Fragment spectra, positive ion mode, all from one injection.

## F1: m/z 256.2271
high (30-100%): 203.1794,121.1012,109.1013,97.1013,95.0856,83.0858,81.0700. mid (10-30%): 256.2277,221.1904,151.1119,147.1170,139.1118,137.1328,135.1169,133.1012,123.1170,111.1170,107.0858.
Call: The ion is C15H30NO2+. RT = 9.6 min.
Peak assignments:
- 256.2277 precursor
- 221.1904 C15H25O+ (H2O + NH3 lost)
- 203.1794 C15H23+ (2 H2O + NH3 lost)
- 139.1118 C9H15O+
- 137.1328 C10H17+
- 135.1169 C10H15+
- 133.1012 C10H13+
- 123.1170 C9H15+
- 121.1012 C9H13+
- 111.1170 C8H15+
- 109.1013 C8H13+
- 107.0858 C8H11+
- 97.1013 C7H13+
- 95.0856 C7H11+
- 83.0858 C6H11+
- 81.0700 C6H9+

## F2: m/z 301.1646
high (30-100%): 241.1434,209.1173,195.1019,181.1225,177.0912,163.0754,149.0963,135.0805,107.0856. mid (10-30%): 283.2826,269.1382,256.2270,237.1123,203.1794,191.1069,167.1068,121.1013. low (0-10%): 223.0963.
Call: Likely formula C15H24O6 ([M+H]+, ion C15H25O6+). RT = 9.6 min.
Peak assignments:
- 269.1382 C14H21O5+ (CH4O lost)
- 241.1434 C13H21O4+ (C2H4O2 lost)
- 237.1123 C13H17O4+ (C2H8O2 lost)
- 223.0963 C12H15O4+ (C3H10O2 lost)
- 209.1173 C12H17O3+ (C3H8O3 lost)
- 195.1019 C11H15O3+
- 191.1069 C12H15O2+
- 181.1225 C11H17O2+
- 167.1068 C10H15O2+
- 163.0754 C10H11O2+
- 149.0963 C10H13O+
- 135.0805 C9H11O+
- 121.1013 C9H13+
- 107.0856 C8H11+

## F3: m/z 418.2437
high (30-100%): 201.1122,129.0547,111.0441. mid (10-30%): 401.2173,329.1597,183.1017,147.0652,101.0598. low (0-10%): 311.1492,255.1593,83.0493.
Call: [M+NH4]+ of C20H32O8. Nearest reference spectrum (AA-BD)2 cylic, O=C1CCCCC(=O)OCCCCOC(=O)CCCCC(=O)OCCCCO1; the fit is partial, so an isomer is as likely. RT = 9.7 min.
Peak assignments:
- 401.2173 C20H33O8+ (NH3 lost)
- 255.1593 C14H23O4+
- 201.1122 C10H17O4+
- 183.1017 C10H15O3+
- 147.0652 C6H11O4+
- 129.0547 C6H9O3+
- 111.0441 C6H7O2+
- 101.0598 C5H9O2+
- 83.0493 C5H7O+

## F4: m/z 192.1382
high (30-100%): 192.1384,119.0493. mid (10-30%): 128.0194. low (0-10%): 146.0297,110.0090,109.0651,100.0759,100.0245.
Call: The ion is C12H18NO+. Class: Benzene and substituted derivatives. RT = 9.7 min.
Peak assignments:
- 192.1384 precursor
- 119.0493 C8H7O+ (C4H11N lost)
- 100.0759 C5H10NO+ (C7H8 lost)

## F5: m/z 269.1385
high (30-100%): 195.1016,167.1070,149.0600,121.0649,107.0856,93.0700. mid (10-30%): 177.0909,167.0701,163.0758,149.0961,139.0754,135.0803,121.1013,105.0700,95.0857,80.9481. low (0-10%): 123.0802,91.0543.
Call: The ion is C14H21O5+. RT = 9.7 min.
Peak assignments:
- 195.1016 C11H15O3+ (C3H6O2 lost)
- 177.0909 C11H13O2+ (C3H8O3 lost)
- 167.1070 C10H15O2+
- 167.0701 C9H11O3+
- 163.0758 C10H11O2+
- 149.0961 C10H13O+
- 149.0600 C9H9O2+
- 139.0754 C8H11O2+
- 135.0803 C9H11O+
- 123.0802 C8H11O+
- 121.1013 C9H13+
- 121.0649 C8H9O+
- 107.0856 C8H11+
- 105.0700 C8H9+
- 95.0857 C7H11+
- 93.0700 C7H9+
- 91.0543 C7H7+

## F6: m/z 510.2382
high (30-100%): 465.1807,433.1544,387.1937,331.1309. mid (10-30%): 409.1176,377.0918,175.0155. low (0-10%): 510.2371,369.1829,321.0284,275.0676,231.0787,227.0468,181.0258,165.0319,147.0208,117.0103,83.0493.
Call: No confident match or formula. RT = 9.8 min

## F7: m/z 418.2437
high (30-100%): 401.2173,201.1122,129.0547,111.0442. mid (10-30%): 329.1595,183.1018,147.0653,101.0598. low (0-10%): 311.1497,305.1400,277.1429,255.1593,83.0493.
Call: C20H32O8, [M+NH4]+: (AA-BD)2 cylic or an isomer (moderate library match). O=C1CCCCC(=O)OCCCCOC(=O)CCCCC(=O)OCCCCO1. RT = 9.8 min.
Peak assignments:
- 401.2173 C20H33O8+ (NH3 lost)
- 255.1593 C14H23O4+
- 201.1122 C10H17O4+
- 183.1018 C10H15O3+
- 147.0653 C6H11O4+
- 129.0547 C6H9O3+
- 111.0442 C6H7O2+
- 101.0598 C5H9O2+
- 83.0493 C5H7O+

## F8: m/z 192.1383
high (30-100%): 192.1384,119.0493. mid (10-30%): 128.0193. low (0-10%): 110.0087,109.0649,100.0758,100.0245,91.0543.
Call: The ion is C12H18NO+. Class: Benzene and substituted derivatives. RT = 9.8 min.
Peak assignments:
- 192.1384 precursor
- 119.0493 C8H7O+ (C4H11N lost)
- 100.0758 C5H10NO+ (C7H8 lost)

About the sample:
Source given for the study: environmental samples
MS platform: Q Exactive
Study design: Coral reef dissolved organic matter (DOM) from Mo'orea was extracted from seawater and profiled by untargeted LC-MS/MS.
Material: seawater DOM (PPL extract)
Setting: coral reef, Mo'orea
Method: Q Exactive LC-MS/MS, PPL extract
Dataset: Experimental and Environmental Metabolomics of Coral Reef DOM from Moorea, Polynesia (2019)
